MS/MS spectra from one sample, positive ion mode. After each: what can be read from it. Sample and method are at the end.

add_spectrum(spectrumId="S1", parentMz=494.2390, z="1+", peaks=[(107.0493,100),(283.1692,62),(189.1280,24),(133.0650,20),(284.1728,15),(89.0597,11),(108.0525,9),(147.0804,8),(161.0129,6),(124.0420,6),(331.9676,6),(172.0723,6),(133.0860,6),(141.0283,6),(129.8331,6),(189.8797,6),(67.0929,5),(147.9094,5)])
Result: Likely formula C25H32O9 ([M+NH4]+, ion C25H36NO9+). Confidence 0.97. RT = 197 s.
Peaks:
- 89.0597 C4H9O2+
- 107.0493 C7H7O+
- 133.0650 C9H9O+
- 133.0860 C6H13O3+
- 147.0804 C10H11O+
- 189.1280 C13H17O+
- 283.1692 C19H23O2+
Chance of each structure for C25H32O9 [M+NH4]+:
- O=C(O)C1OC(OC(CCCCc2ccc(O)cc2)CCc2ccc(O)cc2)C(O)C(O)C1O (in silico): 12%
- none of these: 88%

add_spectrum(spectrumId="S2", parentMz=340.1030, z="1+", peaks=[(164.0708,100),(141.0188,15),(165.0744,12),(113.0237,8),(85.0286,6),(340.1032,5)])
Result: Likely formula C15H17NO8 ([M+H]+, ion C15H18NO8+). Class: Organooxygen compounds. Confidence 0.96. RT = 145 s.
Peaks:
- 85.0286 C4H5O2+
- 113.0237 C5H5O3+
- 141.0188 C6H5O4+ (C9H13NO4 lost)
- 164.0708 C9H10NO2+ (C6H8O6 lost)
- 340.1032 C15H18NO8+ precursor
Chance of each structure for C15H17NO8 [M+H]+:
- O=C1CCc2cc(OC3OC(C(=O)O)C(O)C(O)C3O)ccc2N1: 26%
- C=CC(=O)Nc1ccc(OC2OC(C(=O)O)C(O)C(O)C2O)cc1: 4%
- 5-Hydroxy-6-methoxyindole glucuronide, COc1cc2[nH]ccc2cc1OC1OC(C(=O)O)C(O)C(O)C1O: 4%
- none of these: 66%

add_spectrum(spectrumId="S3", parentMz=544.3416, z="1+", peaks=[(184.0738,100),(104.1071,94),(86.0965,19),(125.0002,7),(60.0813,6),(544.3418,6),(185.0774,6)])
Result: Lipid: LPC 20:4 (C28H50NO7P, [M+H]+). The chain is known only by its carbons and double bonds. RT = 305 s.
Peaks:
- 60.0813 C3H10N+
- 86.0965 C5H12N+
- 104.1071 C5H14NO+
- 125.0002 C2H6O4P+
- 184.0738 C5H15NO4P+
- 544.3418 C28H51NO7P+ precursor

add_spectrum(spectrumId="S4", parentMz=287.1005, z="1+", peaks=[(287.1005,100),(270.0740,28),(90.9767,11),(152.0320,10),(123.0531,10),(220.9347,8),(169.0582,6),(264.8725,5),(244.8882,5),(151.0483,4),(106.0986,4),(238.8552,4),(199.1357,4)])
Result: Phenylacetylglutamine, NC(=O)CCC(NC(=O)Cc1ccccc1)C(=O)O; C13H16N2O4, [M+Na]+. No standard was run. Class: Carboxylic acids and derivatives. Confidence 0.91. RT = 116 s.
Peaks:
- 123.0531 C4H8N2NaO+ (C9H8O3 lost)
- 151.0483 C5H8N2NaO2+ (C8H8O2 lost)
- 152.0320 C5H7NNaO3+ (C8H9NO lost)
- 169.0582 C5H10N2NaO3+ (C8H6O lost)
- 270.0740 C13H13NNaO4+ (NH3 lost)
- 287.1005 C13H16N2NaO4+ precursor
Chance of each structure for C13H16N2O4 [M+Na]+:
- Phenylacetylglutamine, NC(=O)CCC(NC(=O)Cc1ccccc1)C(=O)O: 91%
- none of these: 9%

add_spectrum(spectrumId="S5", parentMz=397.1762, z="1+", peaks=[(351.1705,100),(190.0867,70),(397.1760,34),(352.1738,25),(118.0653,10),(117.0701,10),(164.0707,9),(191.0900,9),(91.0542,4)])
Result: Tentative: Benazeprilat (C22H24N2O5, [M+H]+), C(CCc1ccccc1)(NC1CCc2ccccc2N(CC(=O)O)C1=O)C(=O)O, or a close isomer. Class: Organic acids and derivatives > Carboxylic acids and derivatives. RT = 178 s.
Peaks:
- 91.0542 C7H7+
- 117.0701 C9H9+
- 118.0653 C8H8N+
- 164.0707 C9H10NO2+
- 190.0867 C11H12NO2+
- 351.1705 C21H23N2O3+ (CH2O2 lost)
- 397.1760 C22H25N2O5+ precursor

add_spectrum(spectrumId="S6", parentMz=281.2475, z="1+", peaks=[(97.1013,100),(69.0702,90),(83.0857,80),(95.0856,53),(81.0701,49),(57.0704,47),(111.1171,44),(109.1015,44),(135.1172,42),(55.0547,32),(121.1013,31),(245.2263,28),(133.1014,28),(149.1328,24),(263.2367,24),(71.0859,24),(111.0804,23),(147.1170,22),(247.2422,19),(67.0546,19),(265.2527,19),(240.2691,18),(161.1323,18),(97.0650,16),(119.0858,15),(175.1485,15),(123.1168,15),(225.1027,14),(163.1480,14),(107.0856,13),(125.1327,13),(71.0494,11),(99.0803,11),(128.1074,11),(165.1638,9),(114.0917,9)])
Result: Ion formula C18H33O2+; adduct and structure open. Class: Fatty Acyls. Confidence 1.00. RT = 399 s.
Peaks:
- 55.0547 C4H7+
- 57.0704 C4H9+
- 67.0546 C5H7+
- 69.0702 C5H9+
- 71.0494 C4H7O+
- 71.0859 C5H11+
- 81.0701 C6H9+
- 83.0857 C6H11+ (C12H22O2 lost)
- 95.0856 C7H11+ (C11H22O2 lost)
- 97.0650 C6H9O+ (C12H24O lost)
- 97.1013 C7H13+ (C11H20O2 lost)
- 99.0803 C6H11O+ (C12H22O lost)
- 107.0856 C8H11+ (C10H22O2 lost)
- 109.1015 C8H13+ (C10H20O2 lost)
- 111.0804 C7H11O+ (C11H22O lost)
- 111.1171 C8H15+ (C10H18O2 lost)
- 119.0858 C9H11+ (C9H22O2 lost)
- 121.1013 C9H13+ (C9H20O2 lost)
- 123.1168 C9H15+ (C9H18O2 lost)
- 125.1327 C9H17+ (C9H16O2 lost)
- 133.1014 C10H13+ (C8H20O2 lost)
- 135.1172 C10H15+ (C8H18O2 lost)
- 147.1170 C11H15+ (C7H18O2 lost)
- 149.1328 C11H17+ (C7H16O2 lost)
- 163.1480 C12H19+ (C6H14O2 lost)
- 165.1638 C12H21+ (C6H12O2 lost)
- 245.2263 C18H29+ (2 H2O lost)
- 263.2367 C18H31O+ (H2O lost)

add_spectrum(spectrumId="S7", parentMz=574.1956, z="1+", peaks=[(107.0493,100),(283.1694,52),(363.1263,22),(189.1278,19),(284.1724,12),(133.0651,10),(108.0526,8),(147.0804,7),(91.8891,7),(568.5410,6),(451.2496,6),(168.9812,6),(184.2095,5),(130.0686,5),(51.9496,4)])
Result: Unassigned. RT = 194 s

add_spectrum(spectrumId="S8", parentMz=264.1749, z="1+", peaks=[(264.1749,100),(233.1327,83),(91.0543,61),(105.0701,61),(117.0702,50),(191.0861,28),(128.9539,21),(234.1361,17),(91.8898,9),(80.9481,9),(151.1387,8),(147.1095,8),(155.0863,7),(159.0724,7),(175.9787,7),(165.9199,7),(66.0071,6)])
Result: Ion formula C19H22N+; adduct and structure open. Class: Dibenzocycloheptenes. Confidence 1.00. RT = 224 s.
Peaks:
- 91.0543 C7H7+ (C12H15N lost)
- 105.0701 C8H9+ (C11H13N lost)
- 117.0702 C9H9+ (C10H13N lost)
- 155.0863 C12H11+ (C7H11N lost)
- 191.0861 C15H11+ (C4H11N lost)
- 233.1327 C18H17+ (CH5N lost)
- 264.1749 C19H22N+ precursor

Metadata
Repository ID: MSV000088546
